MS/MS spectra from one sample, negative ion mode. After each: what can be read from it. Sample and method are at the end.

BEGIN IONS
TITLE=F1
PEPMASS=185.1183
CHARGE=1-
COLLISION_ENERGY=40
185.1185 100 precursor
59.0137 14 C2H3O2-
73.0295 10 C3H5O2-
125.0973 10 C8H13O-
141.1306 8
171.0130 8
150.9066 6
118.1550 6
END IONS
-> Ion formula C10H17O3-; adduct and structure open. Confidence 0.96. It comes off at 0.8 min.

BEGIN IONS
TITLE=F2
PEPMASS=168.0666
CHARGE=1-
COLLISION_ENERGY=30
150.0562 100 C8H8NO2-
168.0667 50 precursor
122.0612 43 C7H8NO-
166.0511 27
138.0560 20 C7H8NO2-
108.0456 11 C6H6NO-
121.0535 8
135.0322 4
END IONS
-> Level 2: pyridoxine | C8H11NO3 | [M-H]- | Cc1ncc(CO)c(CO)c1O. Belongs to Organoheterocyclic compounds > Pyridines and derivatives. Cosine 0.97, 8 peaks. It comes off at 0.9 min.

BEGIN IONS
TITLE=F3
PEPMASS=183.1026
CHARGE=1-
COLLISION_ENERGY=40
183.1031 100 precursor
57.0347 95 C3H5O-
139.1129 56 C9H15O-
71.9044 24
END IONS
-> Ion formula C10H15O3-; adduct and structure open. Confidence 0.99. It comes off at 0.7 min.

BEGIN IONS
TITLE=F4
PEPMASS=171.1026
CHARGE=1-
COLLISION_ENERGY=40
171.1030 100 precursor
59.0140 31 C2H3O2-
111.0816 21 C7H11O-
127.1133 14 C8H15O-
153.0927 13 C9H13O2-
57.0348 7 C3H5O-
END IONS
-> Ion formula C9H15O3-; adduct and structure open. Confidence 1.00. It comes off at 0.9 min.

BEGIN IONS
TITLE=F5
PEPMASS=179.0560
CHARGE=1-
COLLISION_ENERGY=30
179.0556 100 precursor
87.0087 54 C3H3O3-
96.9691 40
161.0465 37 C6H9O5-
114.8411 26
117.0195 23 C4H5O4-
99.9263 22
END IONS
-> Ion formula C6H11O6-; adduct and structure open. Confidence 0.99. It comes off at 0.2 min.
Structure candidates for C6H12O6 [M-H]-, most likely first: 0.18 myo-Inositol, OC1C(O)C(O)C(O)C(O)C1O; 0.82 something else

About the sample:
Mass spectrometer: Thermo Orbitrap Exploris 120
Run type: pooled QC
Sample: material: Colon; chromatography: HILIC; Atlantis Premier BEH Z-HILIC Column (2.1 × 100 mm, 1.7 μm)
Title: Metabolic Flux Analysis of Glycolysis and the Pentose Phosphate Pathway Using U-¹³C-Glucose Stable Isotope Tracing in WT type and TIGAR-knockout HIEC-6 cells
